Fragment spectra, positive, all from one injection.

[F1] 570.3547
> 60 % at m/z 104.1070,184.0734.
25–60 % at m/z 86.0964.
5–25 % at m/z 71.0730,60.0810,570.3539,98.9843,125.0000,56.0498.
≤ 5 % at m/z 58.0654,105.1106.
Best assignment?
[M+H]+ of LPC 22:5, C30H52NO7P (rule-based lipid annotation). RT 13.7 min.
Assigned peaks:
  56.0498 C3H6N+
  58.0654 C3H8N+
  60.0810 C3H10N+
  86.0964 C5H12N+
  98.9843 H4O4P+
  104.1070 C5H14NO+
  125.0000 C2H6O4P+
  184.0734 C5H15NO4P+
  570.3539 C30H53NO7P+ precursor

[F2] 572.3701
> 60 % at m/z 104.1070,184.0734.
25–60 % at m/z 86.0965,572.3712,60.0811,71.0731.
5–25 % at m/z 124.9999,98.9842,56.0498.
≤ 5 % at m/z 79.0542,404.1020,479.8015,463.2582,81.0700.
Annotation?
Level 3: LPC 22:4 | C30H54NO7P | [M+H]+. The chain is known only by its carbons and double bonds. RT 14.7 min.
Assigned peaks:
  56.0498 C3H6N+
  60.0811 C3H10N+
  86.0965 C5H12N+
  98.9842 H4O4P+
  104.1070 C5H14NO+
  124.9999 C2H6O4P+
  184.0734 C5H15NO4P+
  572.3712 C30H55NO7P+ precursor

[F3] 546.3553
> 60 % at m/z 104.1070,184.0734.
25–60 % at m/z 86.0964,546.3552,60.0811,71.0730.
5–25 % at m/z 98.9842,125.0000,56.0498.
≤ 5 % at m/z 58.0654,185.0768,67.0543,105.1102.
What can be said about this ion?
Lipid: LPC 20:3 (C28H52NO7P, [M+H]+). RT 13.8 min.
Assigned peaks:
  56.0498 C3H6N+
  58.0654 C3H8N+
  60.0811 C3H10N+
  86.0964 C5H12N+
  98.9842 H4O4P+
  104.1070 C5H14NO+
  125.0000 C2H6O4P+
  184.0734 C5H15NO4P+
  546.3552 C28H53NO7P+ precursor

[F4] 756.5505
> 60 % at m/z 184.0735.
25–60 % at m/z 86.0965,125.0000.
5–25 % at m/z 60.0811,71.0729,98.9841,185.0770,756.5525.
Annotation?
Level 3: PC 34:3 | C42H78NO8P | [M+H]+. Only the total of carbons and double bonds is known. RT 14.0 min.
Assigned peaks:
  60.0811 C3H10N+
  86.0965 C5H12N+
  98.9841 H4O4P+
  125.0000 C2H6O4P+
  184.0735 C5H15NO4P+
  756.5525 C42H79NO8P+ precursor

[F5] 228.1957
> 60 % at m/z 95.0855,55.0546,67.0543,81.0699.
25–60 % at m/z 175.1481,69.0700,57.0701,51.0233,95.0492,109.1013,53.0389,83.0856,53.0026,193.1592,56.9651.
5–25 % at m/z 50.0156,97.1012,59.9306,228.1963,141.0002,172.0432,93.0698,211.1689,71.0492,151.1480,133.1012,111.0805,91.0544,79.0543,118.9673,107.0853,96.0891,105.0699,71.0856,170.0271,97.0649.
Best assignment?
The ion is C13H26NO2+. RT 13.8 min.
Assigned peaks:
  50.0156 C4H2+•
  51.0233 C4H3+ (C9H23NO2 lost)
  53.0026 C3HO+ (C10H25NO lost)
  53.0389 C4H5+ (C9H21NO2 lost)
  55.0546 C4H7+ (C9H19NO2 lost)
  57.0701 C4H9+ (C9H17NO2 lost)
  67.0543 C5H7+ (C8H19NO2 lost)
  69.0700 C5H9+ (C8H17NO2 lost)
  71.0492 C4H7O+ (C9H19NO lost)
  71.0856 C5H11+ (C8H15NO2 lost)
  79.0543 C6H7+ (C7H19NO2 lost)
  81.0699 C6H9+ (C7H17NO2 lost)
  83.0856 C6H11+ (C7H15NO2 lost)
  91.0544 C7H7+ (C6H19NO2 lost)
  93.0698 C7H9+ (C6H17NO2 lost)
  95.0492 C6H7O+ (C7H19NO lost)
  95.0855 C7H11+ (C6H15NO2 lost)
  97.0649 C6H9O+ (C7H17NO lost)
  97.1012 C7H13+ (C6H13NO2 lost)
  105.0699 C8H9+ (C5H17NO2 lost)
  107.0853 C8H11+ (C5H15NO2 lost)
  109.1013 C8H13+ (C5H13NO2 lost)
  111.0805 C7H11O+ (C6H15NO lost)
  133.1012 C10H13+ (C3H13NO2 lost)
  151.1480 C11H19+ (C2H7NO2 lost)
  175.1481 C13H19+ (2 H2O + NH3 lost)
  193.1592 C13H21O+ (H2O + NH3 lost)
  211.1689 C13H23O2+ (NH3 lost)
  228.1963 C13H26NO2+ precursor

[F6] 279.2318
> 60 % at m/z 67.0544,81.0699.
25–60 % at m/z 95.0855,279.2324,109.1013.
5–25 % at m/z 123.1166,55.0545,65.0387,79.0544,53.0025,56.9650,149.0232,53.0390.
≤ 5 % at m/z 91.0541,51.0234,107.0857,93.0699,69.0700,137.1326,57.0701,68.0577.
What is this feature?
The ion is C18H31O2+. Likely class: Fatty Acyls. RT 14.5 min.
Assigned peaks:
  51.0234 C4H3+
  53.0025 C3HO+
  53.0390 C4H5+
  55.0545 C4H7+
  65.0387 C5H5+
  67.0544 C5H7+
  69.0700 C5H9+
  79.0544 C6H7+
  81.0699 C6H9+ (C12H22O2 lost)
  91.0541 C7H7+ (C11H24O2 lost)
  93.0699 C7H9+ (C11H22O2 lost)
  95.0855 C7H11+ (C11H20O2 lost)
  107.0857 C8H11+ (C10H20O2 lost)
  109.1013 C8H13+ (C10H18O2 lost)
  123.1166 C9H15+ (C9H16O2 lost)
  137.1326 C10H17+ (C8H14O2 lost)
  279.2324 C18H31O2+ precursor

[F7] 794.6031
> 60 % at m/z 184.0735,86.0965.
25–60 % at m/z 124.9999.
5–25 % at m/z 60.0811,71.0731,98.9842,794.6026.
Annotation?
Level 3: PC O-38:5 | C46H84NO7P | [M+H]+. Only the total of carbons and double bonds is known. RT 14.0 min.
Assigned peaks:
  60.0811 C3H10N+
  86.0965 C5H12N+
  98.9842 H4O4P+
  124.9999 C2H6O4P+
  184.0735 C5H15NO4P+
  794.6026 C46H85NO7P+ precursor

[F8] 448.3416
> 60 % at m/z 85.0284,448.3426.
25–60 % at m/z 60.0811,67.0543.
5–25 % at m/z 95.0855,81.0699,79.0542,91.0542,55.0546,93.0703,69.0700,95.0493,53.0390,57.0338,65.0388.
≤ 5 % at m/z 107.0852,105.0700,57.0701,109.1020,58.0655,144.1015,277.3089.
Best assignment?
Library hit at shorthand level: CAR 20:4 | C27H45NO4 | [M+H]+. Belongs to acylcarnitine. RT 14.7 min.
Assigned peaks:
  55.0546 C4H7+
  57.0338 C3H5O+
  57.0701 C4H9+
  58.0655 C3H8N+
  60.0811 C3H10N+
  67.0543 C5H7+
  69.0700 C5H9+
  79.0542 C6H7+
  81.0699 C6H9+
  85.0284 C4H5O2+
  91.0542 C7H7+
  93.0703 C7H9+
  95.0855 C7H11+
  105.0700 C8H9+
  107.0852 C8H11+
  109.1020 C8H13+
  144.1015 C7H14NO2+
  448.3426 C27H46NO4+ precursor

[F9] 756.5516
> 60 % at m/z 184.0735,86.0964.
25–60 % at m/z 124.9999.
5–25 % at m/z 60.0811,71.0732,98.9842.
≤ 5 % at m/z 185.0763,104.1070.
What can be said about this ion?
Level 3: PC 34:3 | C42H78NO8P | [M+H]+. Only the total of carbons and double bonds is known. RT 14.4 min.
Assigned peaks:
  60.0811 C3H10N+
  86.0964 C5H12N+
  98.9842 H4O4P+
  124.9999 C2H6O4P+
  184.0735 C5H15NO4P+

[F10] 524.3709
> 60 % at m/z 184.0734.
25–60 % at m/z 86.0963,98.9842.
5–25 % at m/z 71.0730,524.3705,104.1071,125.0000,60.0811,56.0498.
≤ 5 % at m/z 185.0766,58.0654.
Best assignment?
LPC 18:0, C26H54NO7P, [M+H]+; lysophosphatidylcholine by its class-specific fragments. RT 13.6 min.
Assigned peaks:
  56.0498 C3H6N+
  60.0811 C3H10N+
  86.0963 C5H12N+
  98.9842 H4O4P+
  104.1071 C5H14NO+
  125.0000 C2H6O4P+
  184.0734 C5H15NO4P+
  524.3705 C26H55NO7P+ precursor

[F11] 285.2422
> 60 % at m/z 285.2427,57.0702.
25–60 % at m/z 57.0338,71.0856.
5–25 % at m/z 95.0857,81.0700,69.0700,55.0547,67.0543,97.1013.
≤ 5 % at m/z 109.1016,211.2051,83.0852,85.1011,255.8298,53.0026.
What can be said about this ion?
The ion is C17H33O3+. Likely class: Glycerolipids. RT 14.2 min.
Assigned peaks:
  53.0026 C3HO+
  55.0547 C4H7+
  57.0338 C3H5O+
  57.0702 C4H9+
  67.0543 C5H7+
  69.0700 C5H9+
  71.0856 C5H11+
  81.0700 C6H9+
  83.0852 C6H11+
  85.1011 C6H13+
  95.0857 C7H11+ (C10H22O3 lost)
  97.1013 C7H13+ (C10H20O3 lost)
  109.1016 C8H13+ (C9H20O3 lost)
  211.2051 C14H27O+ (C3H6O2 lost)
  285.2427 C17H33O3+ precursor

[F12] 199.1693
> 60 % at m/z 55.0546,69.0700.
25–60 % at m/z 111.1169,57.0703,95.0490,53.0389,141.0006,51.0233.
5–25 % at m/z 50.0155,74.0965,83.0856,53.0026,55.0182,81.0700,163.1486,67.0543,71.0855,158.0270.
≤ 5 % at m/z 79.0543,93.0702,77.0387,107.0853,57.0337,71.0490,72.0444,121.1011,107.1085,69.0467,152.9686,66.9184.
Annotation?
C12H23O2+; most likely C12H22O2 as [M+H]+. No structure assigned. RT 13.9 min.
Assigned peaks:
  50.0155 C4H2+•
  51.0233 C4H3+ (C8H20O2 lost)
  53.0026 C3HO+ (C9H22O lost)
  53.0389 C4H5+ (C8H18O2 lost)
  55.0182 C3H3O+ (C9H20O lost)
  55.0546 C4H7+ (C8H16O2 lost)
  57.0703 C4H9+ (C8H14O2 lost)
  67.0543 C5H7+ (C7H16O2 lost)
  69.0700 C5H9+ (C7H14O2 lost)
  71.0855 C5H11+ (C7H12O2 lost)
  77.0387 C6H5+ (C6H18O2 lost)
  79.0543 C6H7+ (C6H16O2 lost)
  81.0700 C6H9+ (C6H14O2 lost)
  83.0856 C6H11+ (C6H12O2 lost)
  93.0702 C7H9+ (C5H14O2 lost)
  95.0490 C6H7O+ (C6H16O lost)
  107.0853 C8H11+ (C4H12O2 lost)
  111.1169 C8H15+ (C4H8O2 lost)
  163.1486 C12H19+ (2 H2O lost)
Ranked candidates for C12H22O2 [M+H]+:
  Citronellyloxyacetaldehyde, CC(C)=CCCC(C)CCOCC=O (0.20)
  Citronellyl acetate, CC(=O)OCCC(C)CCC=C(C)C (0.09)
  not listed (0.71)

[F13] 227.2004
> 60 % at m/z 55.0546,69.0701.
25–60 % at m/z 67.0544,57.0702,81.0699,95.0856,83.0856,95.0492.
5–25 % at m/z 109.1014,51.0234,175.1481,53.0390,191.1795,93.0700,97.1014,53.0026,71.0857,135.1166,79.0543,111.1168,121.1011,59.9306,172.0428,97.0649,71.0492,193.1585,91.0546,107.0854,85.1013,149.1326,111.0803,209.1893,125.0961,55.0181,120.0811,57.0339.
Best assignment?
C14H27O2+; most likely C14H26O2 as [M+H]+. No structure assigned. Likely class: Fatty Acyls. RT 13.9 min.
Assigned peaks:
  51.0234 C4H3+ (C10H24O2 lost)
  53.0026 C3HO+ (C11H26O lost)
  53.0390 C4H5+ (C10H22O2 lost)
  55.0181 C3H3O+ (C11H24O lost)
  55.0546 C4H7+ (C10H20O2 lost)
  57.0339 C3H5O+ (C11H22O lost)
  57.0702 C4H9+ (C10H18O2 lost)
  67.0544 C5H7+ (C9H20O2 lost)
  69.0701 C5H9+ (C9H18O2 lost)
  71.0492 C4H7O+ (C10H20O lost)
  71.0857 C5H11+ (C9H16O2 lost)
  79.0543 C6H7+ (C8H20O2 lost)
  81.0699 C6H9+ (C8H18O2 lost)
  83.0856 C6H11+ (C8H16O2 lost)
  85.1013 C6H13+ (C8H14O2 lost)
  91.0546 C7H7+ (C7H20O2 lost)
  93.0700 C7H9+ (C7H18O2 lost)
  95.0492 C6H7O+ (C8H20O lost)
  95.0856 C7H11+ (C7H16O2 lost)
  97.0649 C6H9O+ (C8H18O lost)
  97.1014 C7H13+ (C7H14O2 lost)
  107.0854 C8H11+ (C6H16O2 lost)
  109.1014 C8H13+ (C6H14O2 lost)
  111.0803 C7H11O+ (C7H16O lost)
  111.1168 C8H15+ (C6H12O2 lost)
  121.1011 C9H13+ (C5H14O2 lost)
  125.0961 C8H13O+ (C6H14O lost)
  149.1326 C11H17+ (C3H10O2 lost)
  175.1481 C13H19+ (CH8O2 lost)
  191.1795 C14H23+ (2 H2O lost)
  193.1585 C13H21O+ (CH6O lost)
  209.1893 C14H25O+ (H2O lost)

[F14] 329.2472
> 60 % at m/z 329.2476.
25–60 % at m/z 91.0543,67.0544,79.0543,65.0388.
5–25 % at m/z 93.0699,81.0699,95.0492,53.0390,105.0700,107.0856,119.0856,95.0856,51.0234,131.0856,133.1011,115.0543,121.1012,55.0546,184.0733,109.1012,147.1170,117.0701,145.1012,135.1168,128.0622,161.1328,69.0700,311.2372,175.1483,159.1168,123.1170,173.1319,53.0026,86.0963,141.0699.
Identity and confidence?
[M+H]+ of C22H32O2. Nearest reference: FA 22:6; the fit is partial. (fatty acid). RT 14.7 min.
Assigned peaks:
  55.0546 C4H7+
  67.0544 C5H7+
  69.0700 C5H9+
  79.0543 C6H7+
  81.0699 C6H9+
  91.0543 C7H7+
  93.0699 C7H9+
  95.0492 C6H7O+
  95.0856 C7H11+
  105.0700 C8H9+
  107.0856 C8H11+
  109.1012 C8H13+
  117.0701 C9H9+
  119.0856 C9H11+
  121.1012 C9H13+
  123.1170 C9H15+
  131.0856 C10H11+ (C12H22O2 lost)
  133.1011 C10H13+ (C12H20O2 lost)
  135.1168 C10H15+ (C12H18O2 lost)
  145.1012 C11H13+ (C11H20O2 lost)
  147.1170 C11H15+ (C11H18O2 lost)
  159.1168 C12H15+ (C10H18O2 lost)
  161.1328 C12H17+ (C10H16O2 lost)
  173.1319 C13H17+ (C9H16O2 lost)
  175.1483 C13H19+ (C9H14O2 lost)
  311.2372 C22H31O+ (H2O lost)
  329.2476 C22H33O2+ precursor

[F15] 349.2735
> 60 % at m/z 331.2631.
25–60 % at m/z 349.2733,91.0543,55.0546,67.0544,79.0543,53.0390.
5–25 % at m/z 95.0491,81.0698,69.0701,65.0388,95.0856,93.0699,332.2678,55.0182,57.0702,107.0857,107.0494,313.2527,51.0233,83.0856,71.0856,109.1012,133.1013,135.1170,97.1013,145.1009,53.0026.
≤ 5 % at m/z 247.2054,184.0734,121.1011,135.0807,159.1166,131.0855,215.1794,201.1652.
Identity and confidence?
The ion is C22H37O3+. RT 13.6 min.
Assigned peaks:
  51.0233 C4H3+
  53.0026 C3HO+
  53.0390 C4H5+
  55.0182 C3H3O+
  55.0546 C4H7+
  57.0702 C4H9+
  65.0388 C5H5+
  67.0544 C5H7+
  69.0701 C5H9+
  71.0856 C5H11+
  79.0543 C6H7+
  81.0698 C6H9+
  83.0856 C6H11+
  91.0543 C7H7+
  93.0699 C7H9+
  95.0491 C6H7O+
  95.0856 C7H11+
  97.1013 C7H13+
  107.0494 C7H7O+
  107.0857 C8H11+
  109.1012 C8H13+
  121.1011 C9H13+
  131.0855 C10H11+
  133.1013 C10H13+
  135.0807 C9H11O+
  135.1170 C10H15+
  145.1009 C11H13+
  159.1166 C12H15+ (C10H22O3 lost)
  215.1794 C16H23+ (C6H14O3 lost)
  247.2054 C17H27O+ (C5H10O2 lost)
  313.2527 C22H33O+ (2 H2O lost)
  331.2631 C22H35O2+ (H2O lost)
  349.2733 C22H37O3+ precursor
Ranked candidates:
  CCCCCCCCCCC=CC1=CC2CCC1(CCCC(=O)O)O2 as [M+H]+ (0.04)
  7-[2-(3-hydroxydec-1-enyl)-5-oxocyclopentyl]heptanoic acid, CCCCCCCC(O)C=CC1CCC(=O)C1CCCCCCC(=O)O as [M+H-H2O]+ (0.03)
  CCCC=Cc1oc(CCCCCCCCCCC(=O)O)c(C)c1C as [M+H]+ (0.03)
  not listed (0.90)

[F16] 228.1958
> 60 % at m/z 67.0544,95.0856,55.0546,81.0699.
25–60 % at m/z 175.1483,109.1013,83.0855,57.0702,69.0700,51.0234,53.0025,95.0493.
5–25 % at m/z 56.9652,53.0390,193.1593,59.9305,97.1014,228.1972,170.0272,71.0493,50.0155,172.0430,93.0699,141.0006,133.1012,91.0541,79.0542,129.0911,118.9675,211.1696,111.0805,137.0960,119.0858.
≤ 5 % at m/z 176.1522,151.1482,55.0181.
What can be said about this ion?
The ion is C13H26NO2+. RT 14.2 min.
Assigned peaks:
  50.0155 C4H2+•
  51.0234 C4H3+ (C9H23NO2 lost)
  53.0025 C3HO+ (C10H25NO lost)
  53.0390 C4H5+ (C9H21NO2 lost)
  55.0181 C3H3O+ (C10H23NO lost)
  55.0546 C4H7+ (C9H19NO2 lost)
  57.0702 C4H9+ (C9H17NO2 lost)
  67.0544 C5H7+ (C8H19NO2 lost)
  69.0700 C5H9+ (C8H17NO2 lost)
  71.0493 C4H7O+ (C9H19NO lost)
  79.0542 C6H7+ (C7H19NO2 lost)
  81.0699 C6H9+ (C7H17NO2 lost)
  83.0855 C6H11+ (C7H15NO2 lost)
  91.0541 C7H7+ (C6H19NO2 lost)
  93.0699 C7H9+ (C6H17NO2 lost)
  95.0493 C6H7O+ (C7H19NO lost)
  95.0856 C7H11+ (C6H15NO2 lost)
  97.1014 C7H13+ (C6H13NO2 lost)
  109.1013 C8H13+ (C5H13NO2 lost)
  111.0805 C7H11O+ (C6H15NO lost)
  119.0858 C9H11+ (C4H15NO2 lost)
  129.0911 C7H13O2+ (C6H13N lost)
  133.1012 C10H13+ (C3H13NO2 lost)
  151.1482 C11H19+ (C2H7NO2 lost)
  175.1483 C13H19+ (2 H2O + NH3 lost)
  193.1593 C13H21O+ (H2O + NH3 lost)
  211.1696 C13H23O2+ (NH3 lost)
  228.1972 C13H26NO2+ precursor

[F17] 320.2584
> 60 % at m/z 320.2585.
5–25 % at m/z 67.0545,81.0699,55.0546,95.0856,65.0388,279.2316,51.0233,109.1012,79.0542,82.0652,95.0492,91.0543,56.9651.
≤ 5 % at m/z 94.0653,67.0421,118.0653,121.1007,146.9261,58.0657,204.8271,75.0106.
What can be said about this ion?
The ion is C20H34NO2+. RT 14.6 min.
Assigned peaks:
  51.0233 C4H3+
  55.0546 C4H7+
  58.0657 C3H8N+
  65.0388 C5H5+
  67.0545 C5H7+
  79.0542 C6H7+
  81.0699 C6H9+
  82.0652 C5H8N+
  91.0543 C7H7+
  94.0653 C6H8N+
  95.0492 C6H7O+
  95.0856 C7H11+
  109.1012 C8H13+
  118.0653 C8H8N+
  121.1007 C9H13+ (C11H21NO2 lost)
  279.2316 C18H31O2+ (C2H3N lost)
  320.2585 C20H34NO2+ precursor

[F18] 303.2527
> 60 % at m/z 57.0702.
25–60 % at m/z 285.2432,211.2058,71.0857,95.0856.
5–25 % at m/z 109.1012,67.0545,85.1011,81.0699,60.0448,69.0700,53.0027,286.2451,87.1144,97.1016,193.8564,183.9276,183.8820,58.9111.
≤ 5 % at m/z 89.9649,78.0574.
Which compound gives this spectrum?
C17H34O4, [M+H]+: MG 14:0 or an isomer (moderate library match). Class: monoacylglycerol. RT 14.2 min.
Assigned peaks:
  53.0027 C3HO+
  57.0702 C4H9+
  67.0545 C5H7+
  69.0700 C5H9+
  71.0857 C5H11+
  81.0699 C6H9+
  85.1011 C6H13+
  95.0856 C7H11+
  97.1016 C7H13+
  109.1012 C8H13+ (C9H22O4 lost)
  211.2058 C14H27O+ (C3H8O3 lost)
  285.2432 C17H33O3+ (H2O lost)

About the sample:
Sample origin: Homo sapiens
Instrument: Q Exactive
Study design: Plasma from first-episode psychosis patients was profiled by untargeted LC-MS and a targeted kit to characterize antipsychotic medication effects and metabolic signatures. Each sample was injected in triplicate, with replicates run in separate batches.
Sample: material: plasma; clinical group: first episode psychosis
Title: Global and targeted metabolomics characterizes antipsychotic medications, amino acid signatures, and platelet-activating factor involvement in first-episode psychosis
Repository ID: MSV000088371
